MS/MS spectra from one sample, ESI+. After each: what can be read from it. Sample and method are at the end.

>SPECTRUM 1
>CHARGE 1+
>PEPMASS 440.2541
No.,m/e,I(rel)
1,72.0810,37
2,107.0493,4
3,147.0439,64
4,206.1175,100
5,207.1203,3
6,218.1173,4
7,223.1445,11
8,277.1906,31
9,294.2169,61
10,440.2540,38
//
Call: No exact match. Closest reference: Dicoumaroyl Spermidine, O=C(C=Cc1ccc(O)cc1)NCCCCNCCCNC(=O)C=Cc1ccc(O)cc1 ([M+H]+ 438.2387), shifted by +2.0157 (+H2). Likely C25H33N3O4, observed as [M+H]+. Treat the relationship as a lead only. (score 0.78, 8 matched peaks). Observed at 164 s.

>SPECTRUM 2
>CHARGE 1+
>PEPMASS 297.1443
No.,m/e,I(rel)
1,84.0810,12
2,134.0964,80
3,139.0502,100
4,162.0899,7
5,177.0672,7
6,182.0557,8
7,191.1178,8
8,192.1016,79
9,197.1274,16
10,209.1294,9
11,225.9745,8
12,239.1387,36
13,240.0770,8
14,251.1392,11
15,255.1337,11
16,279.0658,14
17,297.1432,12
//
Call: Likely formula C14H20N2O5 ([M+H]+, ion C14H21N2O5+). Observed at 165 s.

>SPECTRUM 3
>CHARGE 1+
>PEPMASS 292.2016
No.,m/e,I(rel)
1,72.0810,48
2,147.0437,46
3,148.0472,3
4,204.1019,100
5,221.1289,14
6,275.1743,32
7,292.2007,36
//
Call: Likely formula C16H25N3O2 ([M+H]+, ion C16H26N3O2+). Observed at 170 s.
Structure candidates for C16H25N3O2 [M+H]+, most likely first: NCCCCNCCCNC(=O)C=Cc1ccc(O)cc1 (in silico) (0.19); p-Coumaroyl spermidine, NCCCNCCCCNC(=O)C=Cc1ccc(O)cc1 (0.13); other (0.68)

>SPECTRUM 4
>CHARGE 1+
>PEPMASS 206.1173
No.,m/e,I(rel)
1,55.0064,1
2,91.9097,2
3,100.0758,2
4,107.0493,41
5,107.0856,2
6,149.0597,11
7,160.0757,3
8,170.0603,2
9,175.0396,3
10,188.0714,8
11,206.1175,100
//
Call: Ion formula C12H16NO2+; adduct and structure open. Observed at 173 s.

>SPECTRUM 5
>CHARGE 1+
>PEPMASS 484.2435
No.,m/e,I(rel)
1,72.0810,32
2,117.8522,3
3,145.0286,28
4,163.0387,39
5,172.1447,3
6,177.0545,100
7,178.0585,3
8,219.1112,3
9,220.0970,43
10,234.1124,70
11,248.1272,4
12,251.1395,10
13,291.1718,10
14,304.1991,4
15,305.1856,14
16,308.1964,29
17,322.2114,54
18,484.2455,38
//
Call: Ion formula C26H34N3O6+; adduct and structure open. Observed at 173 s.

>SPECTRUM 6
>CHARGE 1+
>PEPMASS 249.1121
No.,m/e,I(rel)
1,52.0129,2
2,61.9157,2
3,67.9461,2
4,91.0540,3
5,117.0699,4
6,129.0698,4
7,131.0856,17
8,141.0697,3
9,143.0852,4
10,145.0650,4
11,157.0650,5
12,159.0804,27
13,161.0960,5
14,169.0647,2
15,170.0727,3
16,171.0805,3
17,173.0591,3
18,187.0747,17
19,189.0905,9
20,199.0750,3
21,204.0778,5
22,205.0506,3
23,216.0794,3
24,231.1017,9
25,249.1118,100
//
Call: Ion formula C14H17O4+; adduct and structure open. Observed at 177 s.

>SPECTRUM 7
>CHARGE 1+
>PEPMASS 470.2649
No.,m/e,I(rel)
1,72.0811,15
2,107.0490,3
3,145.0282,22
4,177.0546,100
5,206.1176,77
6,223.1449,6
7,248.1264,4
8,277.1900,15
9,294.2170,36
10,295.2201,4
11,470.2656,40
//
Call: Likely formula C26H35N3O5 ([M+H]+, ion C26H36N3O5+). Class: Cinnamic acids and derivatives. Observed at 178 s.
Structure candidates for C26H35N3O5 [M+H]+, most likely first: COc1cc(C=CC(=O)N(CCCCN)CCCNC(=O)CCc2ccc(O)cc2)ccc1O (in silico) (0.09); COc1cc(C=CC(=O)NCCCCNCCCNC(=O)CCc2ccc(O)cc2)ccc1O (in silico) (0.07); other (0.84)

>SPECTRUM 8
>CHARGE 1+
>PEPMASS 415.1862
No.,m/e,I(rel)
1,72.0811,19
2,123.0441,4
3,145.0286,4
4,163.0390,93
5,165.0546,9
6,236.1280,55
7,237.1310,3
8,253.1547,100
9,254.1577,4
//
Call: Likely formula C22H26N2O6 ([M+H]+, ion C22H27N2O6+). Class: Cinnamic acids and derivatives. Observed at 180 s.
Structure candidates for C22H26N2O6 [M+H]+, most likely first: O=C(C=Cc1ccc(O)c(O)c1)NCCCCNC(=O)CCc1ccc(O)c(O)c1 (in silico) (0.22); other (0.78)

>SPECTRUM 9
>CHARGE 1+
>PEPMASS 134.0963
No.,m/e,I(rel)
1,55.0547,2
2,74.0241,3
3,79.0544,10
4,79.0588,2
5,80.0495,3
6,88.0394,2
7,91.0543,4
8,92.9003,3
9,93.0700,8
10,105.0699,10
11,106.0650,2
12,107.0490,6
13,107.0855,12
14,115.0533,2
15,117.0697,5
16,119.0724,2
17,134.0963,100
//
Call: Ion formula C9H12N+; adduct and structure open. Observed at 182 s.

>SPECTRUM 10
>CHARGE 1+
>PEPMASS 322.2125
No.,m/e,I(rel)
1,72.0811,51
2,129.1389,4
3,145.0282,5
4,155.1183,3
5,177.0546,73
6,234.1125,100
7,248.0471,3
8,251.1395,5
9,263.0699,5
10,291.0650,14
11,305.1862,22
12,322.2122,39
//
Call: Likely formula C17H27N3O3 ([M+H]+, ion C17H28N3O3+). Observed at 184 s.
Structure candidates for C17H27N3O3 [M+H]+, most likely first: COc1cc(C=CC(=O)NCCCNCCCCN)ccc1O (in silico) (0.18); COc1cc(C=CC(=O)NCCCCNCCCN)ccc1O (0.16); other (0.66)

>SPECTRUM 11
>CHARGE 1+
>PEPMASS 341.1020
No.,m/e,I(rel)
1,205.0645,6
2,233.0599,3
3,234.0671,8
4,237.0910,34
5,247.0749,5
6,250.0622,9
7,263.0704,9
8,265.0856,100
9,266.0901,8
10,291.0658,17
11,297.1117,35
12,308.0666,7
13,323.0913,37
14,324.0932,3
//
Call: Likely formula C19H16O6 ([M+H]+, ion C19H17O6+). Observed at 184 s.

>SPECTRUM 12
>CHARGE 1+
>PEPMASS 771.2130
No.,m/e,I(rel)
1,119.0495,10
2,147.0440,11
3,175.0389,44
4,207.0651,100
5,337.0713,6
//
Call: Ion formula C37H39O18+; adduct and structure open. Class: Flavonoids. Observed at 187 s.

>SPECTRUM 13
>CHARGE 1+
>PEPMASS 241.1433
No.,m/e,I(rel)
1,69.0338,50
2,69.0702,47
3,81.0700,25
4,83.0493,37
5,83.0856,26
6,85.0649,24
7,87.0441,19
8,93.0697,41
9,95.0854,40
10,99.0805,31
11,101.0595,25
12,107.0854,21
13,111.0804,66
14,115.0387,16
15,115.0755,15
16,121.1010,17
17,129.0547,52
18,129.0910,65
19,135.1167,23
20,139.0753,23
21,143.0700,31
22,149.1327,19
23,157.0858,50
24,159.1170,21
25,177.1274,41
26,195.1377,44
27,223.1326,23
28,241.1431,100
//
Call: Likely formula C13H20O4 ([M+H]+, ion C13H21O4+). Observed at 187 s.

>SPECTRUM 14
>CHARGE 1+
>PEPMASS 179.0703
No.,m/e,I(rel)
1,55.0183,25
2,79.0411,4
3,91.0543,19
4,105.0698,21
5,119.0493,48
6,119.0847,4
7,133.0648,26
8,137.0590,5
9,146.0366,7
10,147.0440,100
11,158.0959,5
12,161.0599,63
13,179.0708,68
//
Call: Level 2: Coniferyl aldehyde | C10H10O3 | [M+H]+ | COc1cc(C=CC=O)ccc1O. Compound class: Benzenoids / Phenols. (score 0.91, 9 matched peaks). Observed at 189 s.

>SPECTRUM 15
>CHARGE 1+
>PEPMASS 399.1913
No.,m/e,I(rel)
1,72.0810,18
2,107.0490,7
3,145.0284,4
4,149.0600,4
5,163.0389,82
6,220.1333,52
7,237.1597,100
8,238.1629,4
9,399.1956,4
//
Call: Likely formula C22H26N2O5 ([M+H]+, ion C22H27N2O5+). Class: Cinnamic acids and derivatives. Observed at 194 s.
Structure candidates for C22H26N2O5 [M+H]+, most likely first: O=C(C=Cc1ccc(O)c(O)c1)NCCCCNC(=O)CCc1ccc(O)cc1 (in silico) (0.22); other (0.78)

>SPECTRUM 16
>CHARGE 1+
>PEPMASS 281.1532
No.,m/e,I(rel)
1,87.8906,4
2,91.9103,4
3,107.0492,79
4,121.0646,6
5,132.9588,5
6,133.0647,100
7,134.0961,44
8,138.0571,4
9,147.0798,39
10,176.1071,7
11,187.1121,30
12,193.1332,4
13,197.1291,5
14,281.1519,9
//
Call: Ion formula C19H21O2+; adduct and structure open. Observed at 199 s.

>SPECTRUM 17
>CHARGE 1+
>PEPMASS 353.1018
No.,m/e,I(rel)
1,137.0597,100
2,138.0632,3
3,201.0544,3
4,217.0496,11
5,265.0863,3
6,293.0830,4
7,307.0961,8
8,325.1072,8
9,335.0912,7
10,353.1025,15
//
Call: Ion formula C20H17O6+; adduct and structure open. Observed at 210 s.

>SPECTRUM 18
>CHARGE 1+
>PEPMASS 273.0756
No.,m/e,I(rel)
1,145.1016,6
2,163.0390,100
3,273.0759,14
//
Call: Ion formula C15H13O5+; adduct and structure open. Observed at 211 s.

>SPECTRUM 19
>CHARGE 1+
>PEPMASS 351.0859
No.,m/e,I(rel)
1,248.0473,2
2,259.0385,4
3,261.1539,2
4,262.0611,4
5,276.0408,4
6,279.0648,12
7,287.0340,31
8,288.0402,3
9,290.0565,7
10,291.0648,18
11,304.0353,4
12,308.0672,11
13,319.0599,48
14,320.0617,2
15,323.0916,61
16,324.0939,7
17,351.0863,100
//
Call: Ion formula C20H15O6+; adduct and structure open. Observed at 218 s.

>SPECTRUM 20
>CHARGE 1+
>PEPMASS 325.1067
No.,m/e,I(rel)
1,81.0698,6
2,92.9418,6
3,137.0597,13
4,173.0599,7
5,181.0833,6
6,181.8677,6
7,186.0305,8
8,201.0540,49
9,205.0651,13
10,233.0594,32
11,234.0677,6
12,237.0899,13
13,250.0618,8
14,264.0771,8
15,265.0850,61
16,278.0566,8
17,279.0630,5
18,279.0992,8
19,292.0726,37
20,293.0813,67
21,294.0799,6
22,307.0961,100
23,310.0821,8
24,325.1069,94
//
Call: Ion formula C19H17O5+; adduct and structure open. Observed at 231 s.

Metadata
Sample origin: Mus musculus
MS platform: Q Exactive
Social defeat: SD
Latitude and longitude as deposited: 40.10 N, 107.25 W
Material: feces
Time: day 48
Treatment: vehicle (borate-buffered saline)
Strain: C57BL/6N
Method: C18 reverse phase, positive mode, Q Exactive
Setting: normal light:dark cycle
Data set: ONR Primary - Stool
